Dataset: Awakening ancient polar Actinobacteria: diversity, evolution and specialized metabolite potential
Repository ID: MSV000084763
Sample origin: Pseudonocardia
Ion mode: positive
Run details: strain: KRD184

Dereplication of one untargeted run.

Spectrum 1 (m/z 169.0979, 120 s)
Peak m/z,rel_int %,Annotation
70.065,31,C4H8N+ loss of C4H5NO2
96.081,3,C6H10N+ loss of C2H3NO2
98.060,10,C5H8NO+ loss of C3H5NO
113.108,2,C6H13N2+ loss of C2O2
124.076,2,C7H10NO+ loss of CH3NO
125.107,4,C7H13N2+ loss of CO2
141.102,45,C7H13N2O+ loss of CO
151.087,3,C8H11N2O+ loss of H2O
169.097,100,C8H13N2O2+ precursor
Result: Composition C8H13N2O2+; not identified further. Likely class: Carboxylic acids and derivatives. (p = 1.00)

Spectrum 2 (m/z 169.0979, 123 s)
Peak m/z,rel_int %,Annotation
70.065,28,C4H8N+ loss of C4H5NO2
96.081,2,C6H10N+ loss of C2H3NO2
98.060,11,C5H8NO+ loss of C3H5NO
121.076,5,C7H9N2+ loss of CH4O2
125.108,4,C7H13N2+ loss of CO2
133.076,2,C8H9N2+ loss of 2 H2O
141.102,41,C7H13N2O+ loss of CO
151.087,3,C8H11N2O+ loss of H2O
169.097,100,C8H13N2O2+ precursor
Result: Composition C8H13N2O2+; not identified further. Likely class: Carboxylic acids and derivatives. (p = 1.00)

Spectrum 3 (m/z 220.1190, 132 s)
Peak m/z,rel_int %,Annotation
72.889,4,
90.055,23,C3H8NO2+ loss of C6H10O3
116.034,11,C4H6NO3+ loss of C5H12O2
143.895,4,
158.058,12,
159.066,12,C7H11O4+ loss of C2H7NO
166.003,4,
166.087,5,C9H12NO2+ loss of 3 H2O
173.173,5,
174.113,23,C8H16NO3+ loss of CH2O2
179.049,5,
184.097,100,C9H14NO3+ loss of 2 H2O
202.161,8,
209.071,5,
Result: [M+H]+ of C9H17NO5: pantothenic acid, CC(C)(CO)C(O)C(=O)NCCC(=O)O, or an isomer much like it. (p = 0.93).
Chance of each structure for C9H17NO5 [M+H]+: 0.43 pantothenic acid, CC(C)(CO)C(O)C(=O)NCCC(=O)O | 0.57 none of these

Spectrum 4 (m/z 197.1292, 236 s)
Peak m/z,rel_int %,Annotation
69.902,5,
70.980,4,
75.965,5,
111.117,5,C8H15+ loss of C2H2N2O2
125.071,52,C6H9N2O+ loss of C4H8O
135.092,9,C8H11N2+ loss of C2H6O2
136.076,9,C8H10NO+ loss of C2H7NO
143.903,5,
153.102,100,C8H13N2O+ loss of C2H4O
158.003,41,
168.087,4,
169.046,6,
170.137,10,
173.164,8,
176.013,23,
177.207,5,
Result: Composition C10H17N2O2+; not identified further. (p = 0.98)

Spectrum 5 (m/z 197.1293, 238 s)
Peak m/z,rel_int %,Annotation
52.914,4,
68.885,4,
70.065,7,C4H8N+ loss of C6H9NO2
96.099,4,
102.127,4,
108.951,4,
111.117,6,C8H15+ loss of C2H2N2O2
125.071,47,C6H9N2O+ loss of C4H8O
144.106,5,
146.897,5,
153.066,6,C7H9N2O2+ loss of C3H8
153.102,100,C8H13N2O+ loss of C2H4O
158.003,39,
166.009,5,
170.137,11,
176.014,16,
Result: Composition C10H17N2O2+; not identified further. (p = 0.98)

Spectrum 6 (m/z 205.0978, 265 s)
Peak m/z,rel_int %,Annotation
63.011,4,
120.081,62,C8H10N+ loss of C3H3NO2
127.039,8,
128.043,5,
131.049,5,C9H7O+ loss of C2H6N2O
132.081,13,C9H10N+ loss of C2H3NO2
150.091,5,C9H12NO+ loss of C2HNO
160.027,5,
160.076,6,C10H10NO+ loss of CH3NO
173.169,4,
177.102,100,C10H13N2O+ loss of CO
178.039,29,
196.049,16,
202.161,5,
Result: Likely formula C11H12N2O2 ([M+H]+, ion C11H13N2O2+). (p = 0.87)

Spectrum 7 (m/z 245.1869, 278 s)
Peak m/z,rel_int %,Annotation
69.070,7,C5H9+ loss of C7H16N2O3
86.097,100,C5H12N+ loss of C7H13NO3
125.938,4,
130.065,7,C9H8N+ loss of C3H17NO3
132.102,14,C6H14NO2+ loss of C6H11NO
181.097,4,
181.202,5,
183.952,4,
198.132,12,
199.181,100,C11H23N2O+ loss of CH2O2
202.159,8,
Result: Likely formula C12H24N2O3 ([M+H]+, ion C12H25N2O3+). (p = 0.97).
Chance of each structure for C12H24N2O3 [M+H]+: 0.07 H-Leu-Ile-OH, CCC(C)C(NC(=O)C(N)CC(C)C)C(=O)O | 0.07 Isoleucylisoleucine, CCC(C)C(N)C(=O)NC(C(=O)O)C(C)CC | 0.05 Leucylleucine, CC(C)CC(N)C(=O)NC(CC(C)C)C(=O)O | 0.04 H-Ile-Leu-OH, CCC(C)C(N)C(=O)NC(CC(C)C)C(=O)O | 0.77 none of these

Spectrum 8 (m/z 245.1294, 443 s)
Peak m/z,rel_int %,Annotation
120.081,100,C8H10N+ loss of C6H7NO2
131.049,5,C9H7O+ loss of C5H10N2O
202.162,4,
217.133,63,C13H17N2O+ loss of CO
245.128,8,C14H17N2O2+ precursor
Result: [M+H]+ of C14H16N2O2: cyclo(L-Phe-D-Pro), O=C1NC(Cc2ccccc2)C(=O)N2CCCC12, or an isomer much like it. (p = 0.94).
Chance of each structure for C14H16N2O2 [M+H]+: 0.94 cyclo(L-Phe-D-Pro), O=C1NC(Cc2ccccc2)C(=O)N2CCCC12 | 0.06 none of these

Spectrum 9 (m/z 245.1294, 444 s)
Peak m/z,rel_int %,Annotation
120.081,100,C8H10N+ loss of C6H7NO2
121.084,8,
131.049,5,C9H7O+ loss of C5H10N2O
217.134,62,C13H17N2O+ loss of CO
218.137,6,
245.128,7,C14H17N2O2+ precursor
Result: [M+H]+ of C14H16N2O2: cyclo(L-Phe-D-Pro), O=C1NC(Cc2ccccc2)C(=O)N2CCCC12, or an isomer much like it. (p = 0.95).
Chance of each structure for C14H16N2O2 [M+H]+: 0.95 cyclo(L-Phe-D-Pro), O=C1NC(Cc2ccccc2)C(=O)N2CCCC12 | 0.05 none of these

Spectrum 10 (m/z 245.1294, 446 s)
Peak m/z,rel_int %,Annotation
120.081,100,C8H10N+ loss of C6H7NO2
131.049,6,C9H7O+ loss of C5H10N2O
217.134,64,C13H17N2O+ loss of CO
245.129,10,C14H17N2O2+ precursor
Result: [M+H]+ of C14H16N2O2: cyclo(L-Phe-D-Pro), O=C1NC(Cc2ccccc2)C(=O)N2CCCC12, or an isomer much like it. Likely class: Carboxylic acids and derivatives. (p = 0.96).
Chance of each structure for C14H16N2O2 [M+H]+: 0.96 cyclo(L-Phe-D-Pro), O=C1NC(Cc2ccccc2)C(=O)N2CCCC12 | 0.04 none of these

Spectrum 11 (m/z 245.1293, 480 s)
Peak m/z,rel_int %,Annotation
120.081,100,C8H10N+ loss of C6H7NO2
131.050,5,C9H7O+ loss of C5H10N2O
217.134,55,C13H17N2O+ loss of CO
245.129,10,C14H17N2O2+ precursor
Result: [M+H]+ of C14H16N2O2: cyclo(L-Phe-D-Pro), O=C1NC(Cc2ccccc2)C(=O)N2CCCC12, or an isomer much like it. (p = 0.95).
Chance of each structure for C14H16N2O2 [M+H]+: 0.95 cyclo(L-Phe-D-Pro), O=C1NC(Cc2ccccc2)C(=O)N2CCCC12 | 0.05 none of these

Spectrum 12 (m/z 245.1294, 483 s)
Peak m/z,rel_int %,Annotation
120.081,100,C8H10N+ loss of C6H7NO2
131.050,5,C9H7O+ loss of C5H10N2O
217.134,57,C13H17N2O+ loss of CO
245.129,6,C14H17N2O2+ precursor
Result: Composition C14H17N2O2+; not identified further. Likely class: Carboxylic acids and derivatives. (p = 1.00)

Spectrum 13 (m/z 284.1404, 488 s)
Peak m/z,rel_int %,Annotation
130.066,100,C9H8N+ loss of C7H10N2O2
132.081,26,C9H10N+ loss of C7H8N2O2
153.066,5,C7H9N2O2+ loss of C9H9N
170.061,29,C11H8NO+ loss of C5H10N2O
202.160,5,
222.969,13,
238.123,7,
Result: Formula C16H17N3O2, ion [M+H]+. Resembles cyclo(L-Trp-L-Pro) (O=C1NC(Cc2c[nH]c3ccccc23)C(=O)N2CCCC12) but not peak for peak; possibly an isomer. Class: Organic acids and derivatives > Carboxylic acids and derivatives.

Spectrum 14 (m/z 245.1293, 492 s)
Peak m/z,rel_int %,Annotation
120.081,100,C8H10N+ loss of C6H7NO2
131.050,5,C9H7O+ loss of C5H10N2O
202.159,5,
217.134,58,C13H17N2O+ loss of CO
218.138,5,
245.129,7,C14H17N2O2+ precursor
Result: [M+H]+ of C14H16N2O2: cyclo(L-Phe-D-Pro), O=C1NC(Cc2ccccc2)C(=O)N2CCCC12, or an isomer much like it. Likely class: Carboxylic acids and derivatives. (p = 0.94).
Chance of each structure for C14H16N2O2 [M+H]+: 0.94 cyclo(L-Phe-D-Pro), O=C1NC(Cc2ccccc2)C(=O)N2CCCC12 | 0.06 none of these

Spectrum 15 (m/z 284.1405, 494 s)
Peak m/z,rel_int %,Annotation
130.066,100,C9H8N+ loss of C7H10N2O2
132.081,23,C9H10N+ loss of C7H8N2O2
153.066,6,C7H9N2O2+ loss of C9H9N
170.060,28,C11H8NO+ loss of C5H10N2O
202.159,4,
222.969,10,
239.119,5,C15H15N2O+ loss of CH3NO
Result: Tentative: cyclo(L-Trp-L-Pro) (C16H17N3O2, [M+H]+), O=C1NC(Cc2c[nH]c3ccccc23)C(=O)N2CCCC12, or a close isomer. Class: Organic acids and derivatives / Carboxylic acids and derivatives.

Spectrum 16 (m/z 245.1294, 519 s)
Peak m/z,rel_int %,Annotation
59.903,4,
78.979,5,
92.050,4,C6H6N+ loss of C8H11NO2
111.033,4,
116.883,4,
117.022,5,
120.081,100,C8H10N+ loss of C6H7NO2
121.085,5,
128.015,6,
173.166,8,
175.809,4,
181.098,7,C9H13N2O2+ loss of C5H4
197.130,10,
199.129,5,
200.107,8,C13H14NO+ loss of CH3NO
202.113,5,
202.164,10,
217.134,61,C13H17N2O+ loss of CO
218.137,9,
240.865,4,
Result: [M+H]+ of C14H16N2O2: cyclo(L-Phe-D-Pro), O=C1NC(Cc2ccccc2)C(=O)N2CCCC12, or an isomer much like it. Likely class: Carboxylic acids and derivatives. (p = 0.91).
Chance of each structure for C14H16N2O2 [M+H]+: 0.91 cyclo(L-Phe-D-Pro), O=C1NC(Cc2ccccc2)C(=O)N2CCCC12 | 0.09 none of these

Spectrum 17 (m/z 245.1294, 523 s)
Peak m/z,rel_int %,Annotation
62.971,5,
68.021,5,
87.095,5,
110.986,6,
111.112,5,
120.081,100,C8H10N+ loss of C6H7NO2
121.069,4,
125.053,4,
126.848,5,
155.152,5,
166.003,6,
173.162,8,
177.081,5,
181.098,7,C9H13N2O2+ loss of C5H4
184.863,5,
191.969,5,
197.129,15,
202.111,6,
202.162,12,
217.134,54,C13H17N2O+ loss of CO
218.138,9,
236.026,5,
Result: Composition C14H17N2O2+; not identified further. (p = 0.99).
Chance of each structure for C14H16N2O2 [M+H]+: 0.25 cyclo(L-Phe-D-Pro), O=C1NC(Cc2ccccc2)C(=O)N2CCCC12 | 0.04 CC1C(=O)N2CCCC2C(=O)N1c1ccccc1 | 0.71 none of these

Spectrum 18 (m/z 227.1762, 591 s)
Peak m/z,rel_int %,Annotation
86.097,8,C5H12N+ loss of C7H11NO2
154.160,35,C10H20N+ loss of C2H3NO2
182.155,49,C11H20NO+ loss of CH3NO
199.181,100,C11H23N2O+ loss of CO
200.185,5,
202.163,5,
Result: Likely formula C12H22N2O2 ([M+H]+, ion C12H23N2O2+). Likely class: Carboxylic acids and derivatives. (p = 0.98).
Chance of each structure for C12H22N2O2 [M+H]+: 0.28 Cyclo(L-leucyl-leucyl), CC(C)CC1NC(=O)C(CC(C)C)NC1=O | 0.14 Cyclo-(Leu-Ile), CCC(C)C1N=C(O)C(CC(C)C)N=C1O | 0.07 cyclo(L-isoleucyl-isoleucyl), CCC(C)C1NC(=O)C(C(C)CC)NC1=O | 0.51 none of these

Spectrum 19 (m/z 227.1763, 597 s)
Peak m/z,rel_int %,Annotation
86.097,12,C5H12N+ loss of C7H11NO2
128.108,6,C7H14NO+ loss of C5H9NO
154.160,27,C10H20N+ loss of C2H3NO2
182.155,80,C11H20NO+ loss of CH3NO
199.181,100,C11H23N2O+ loss of CO
Result: Likely formula C12H22N2O2 ([M+H]+, ion C12H23N2O2+). (p = 0.99).
Chance of each structure for C12H22N2O2 [M+H]+: 0.28 Cyclo(L-leucyl-leucyl), CC(C)CC1NC(=O)C(CC(C)C)NC1=O | 0.14 Cyclo-(Leu-Ile), CCC(C)C1N=C(O)C(CC(C)C)N=C1O | 0.07 cyclo(L-isoleucyl-isoleucyl), CCC(C)C1NC(=O)C(C(C)CC)NC1=O | 0.51 none of these

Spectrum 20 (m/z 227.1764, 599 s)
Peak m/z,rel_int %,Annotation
86.097,14,C5H12N+ loss of C7H11NO2
128.108,8,C7H14NO+ loss of C5H9NO
154.160,26,C10H20N+ loss of C2H3NO2
182.155,92,C11H20NO+ loss of CH3NO
199.181,100,C11H23N2O+ loss of CO
Result: Likely formula C12H22N2O2 ([M+H]+, ion C12H23N2O2+). (p = 0.99).
Chance of each structure for C12H22N2O2 [M+H]+: 0.28 Cyclo(L-leucyl-leucyl), CC(C)CC1NC(=O)C(CC(C)C)NC1=O | 0.14 Cyclo-(Leu-Ile), CCC(C)C1N=C(O)C(CC(C)C)N=C1O | 0.07 cyclo(L-isoleucyl-isoleucyl), CCC(C)C1NC(=O)C(C(C)CC)NC1=O | 0.51 none of these
